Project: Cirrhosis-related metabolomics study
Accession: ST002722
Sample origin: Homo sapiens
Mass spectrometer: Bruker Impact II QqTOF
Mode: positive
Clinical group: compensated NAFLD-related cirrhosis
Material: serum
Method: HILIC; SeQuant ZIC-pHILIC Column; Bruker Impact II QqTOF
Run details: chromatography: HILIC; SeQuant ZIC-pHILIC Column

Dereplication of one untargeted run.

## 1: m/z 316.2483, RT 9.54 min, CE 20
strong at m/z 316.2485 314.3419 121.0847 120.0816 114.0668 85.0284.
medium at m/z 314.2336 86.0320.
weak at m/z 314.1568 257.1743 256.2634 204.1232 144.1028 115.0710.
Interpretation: Composition C17H34NO4+; not identified further. Class: Fatty Acyls. Confidence 1.00.
Peaks:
  316.2485: C17H34NO4+ precursor
  121.0847: C5H13O3+
  120.0816: C8H10N+
  85.0284: C4H5O2+

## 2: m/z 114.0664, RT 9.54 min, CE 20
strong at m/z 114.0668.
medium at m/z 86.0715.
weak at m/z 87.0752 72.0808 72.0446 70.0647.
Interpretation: Composition C4H8N3O+; not identified further. May be an in-source fragment. Confidence 1.00.
Peaks:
  114.0668: C4H8N3O+ precursor
  86.0715: C3H8N3+
  72.0446: C3H6NO+

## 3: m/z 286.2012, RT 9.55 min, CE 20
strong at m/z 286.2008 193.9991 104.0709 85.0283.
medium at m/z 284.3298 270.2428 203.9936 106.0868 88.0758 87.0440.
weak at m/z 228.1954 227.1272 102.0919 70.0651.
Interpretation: Lipid: CAR 8:1 (C15H27NO4, [M+H]+).
Peaks:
  286.2008: C15H28NO4+ precursor
  228.1954: C13H26NO2+
  227.1272: C12H19O4+
  106.0868: C4H12NO2+
  104.0709: C4H10NO2+
  88.0758: C4H10NO+
  87.0440: C4H7O2+
  85.0283: C4H5O2+

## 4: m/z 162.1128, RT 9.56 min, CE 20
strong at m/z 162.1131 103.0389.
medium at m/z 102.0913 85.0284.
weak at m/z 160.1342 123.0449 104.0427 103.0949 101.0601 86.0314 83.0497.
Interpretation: Composition C7H16NO3+; not identified further. Class: Organonitrogen compounds. Confidence 1.00.
Peaks:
  162.1131: C7H16NO3+ precursor
  103.0389: C4H7O3+
  102.0913: C5H12NO+
  101.0601: C5H9O2+
  85.0284: C4H5O2+

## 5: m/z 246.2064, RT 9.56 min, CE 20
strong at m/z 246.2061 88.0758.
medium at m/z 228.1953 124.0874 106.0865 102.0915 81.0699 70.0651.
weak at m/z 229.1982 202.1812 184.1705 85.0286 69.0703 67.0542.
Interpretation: Composition C13H28NO3+; not identified further. Confidence 0.99.
Peaks:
  246.2061: C13H28NO3+ precursor
  228.1953: C13H26NO2+
  202.1812: C11H24NO2+
  184.1705: C11H22NO+
  106.0865: C4H12NO2+
  102.0915: C5H12NO+
  88.0758: C4H10NO+
  85.0286: C4H5O2+
  81.0699: C6H9+
  70.0651: C4H8N+
  69.0703: C5H9+
  67.0542: C5H7+

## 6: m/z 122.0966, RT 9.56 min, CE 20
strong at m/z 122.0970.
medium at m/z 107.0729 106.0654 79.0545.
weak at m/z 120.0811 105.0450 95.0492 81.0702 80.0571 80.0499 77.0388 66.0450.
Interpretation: Composition C8H12N+; not identified further. Confidence 0.92.
Peaks:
  122.0970: C8H12N+ precursor
  106.0654: C7H8N+
  81.0702: C6H9+
  80.0499: C5H6N+
  79.0545: C6H7+
  77.0388: C6H5+

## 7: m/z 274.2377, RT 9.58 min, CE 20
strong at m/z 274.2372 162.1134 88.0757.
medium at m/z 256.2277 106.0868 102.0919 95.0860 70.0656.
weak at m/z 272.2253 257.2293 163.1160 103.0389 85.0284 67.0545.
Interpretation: Composition C15H32NO3+; not identified further. Confidence 0.92.
Peaks:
  274.2372: C15H32NO3+ precursor
  256.2277: C15H30NO2+
  162.1134: C7H16NO3+
  106.0868: C4H12NO2+
  103.0389: C4H7O3+
  102.0919: C5H12NO+
  95.0860: C7H11+
  88.0757: C4H10NO+
  85.0284: C4H5O2+
  70.0656: C4H8N+
  67.0545: C5H7+

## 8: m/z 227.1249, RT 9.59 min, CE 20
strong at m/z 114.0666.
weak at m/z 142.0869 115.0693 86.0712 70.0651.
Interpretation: Composition C8H15N6O2+; not identified further. Confidence 0.99.
Peaks:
  114.0666: C4H8N3O+

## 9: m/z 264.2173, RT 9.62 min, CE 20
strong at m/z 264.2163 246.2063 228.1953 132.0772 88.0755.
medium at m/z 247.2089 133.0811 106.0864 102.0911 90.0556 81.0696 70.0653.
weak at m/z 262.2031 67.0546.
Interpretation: Tentative composition C13H30NO4+. Confidence 0.59.
Peaks:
  264.2163: C13H30NO4+ precursor
  246.2063: C13H28NO3+
  228.1953: C13H26NO2+
  106.0864: C4H12NO2+
  102.0911: C5H12NO+
  90.0556: C3H8NO2+
  88.0755: C4H10NO+
  81.0696: C6H9+
  70.0653: C4H8N+
  67.0546: C5H7+

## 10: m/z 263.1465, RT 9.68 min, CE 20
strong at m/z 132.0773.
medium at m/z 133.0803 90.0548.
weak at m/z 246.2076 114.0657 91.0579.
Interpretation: Composition C8H19N6O4+; not identified further. Class: Carboxylic acids and derivatives. Confidence 1.00.
Peaks:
  132.0773: C4H10N3O2+
  90.0548: C3H8NO2+

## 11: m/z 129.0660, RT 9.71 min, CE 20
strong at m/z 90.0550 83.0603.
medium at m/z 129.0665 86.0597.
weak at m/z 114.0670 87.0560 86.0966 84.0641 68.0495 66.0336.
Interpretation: Likely formula C5H8N2O2 ([M+H]+, ion C5H9N2O2+). Class: Carboxylic acids and derivatives. Confidence 0.84.
Peaks:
  129.0665: C5H9N2O2+ precursor
  90.0550: C3H8NO2+
  86.0597: C4H8NO+
  83.0603: C4H7N2+
Ranked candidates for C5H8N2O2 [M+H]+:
  0.07 2-Amino-4-cyanobutanoic acid, N#CCCC(N)C(=O)O
  0.04 3-methyl-4,5-dihydro-1H-pyrazole-5-carboxylic acid, CC1=NNC(C(=O)O)C1
  0.04 1,4,5,6-tetrahydropyridazine-6-carboxylic acid, O=C(O)C1CCC=NN1
  0.85 other

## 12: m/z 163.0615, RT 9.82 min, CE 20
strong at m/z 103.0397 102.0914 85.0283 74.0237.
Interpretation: Composition C6H11O5+; not identified further. Another ion of the same compound would help confirm this. Confidence 0.91.
Peaks:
  103.0397: C4H7O3+
  85.0283: C4H5O2+
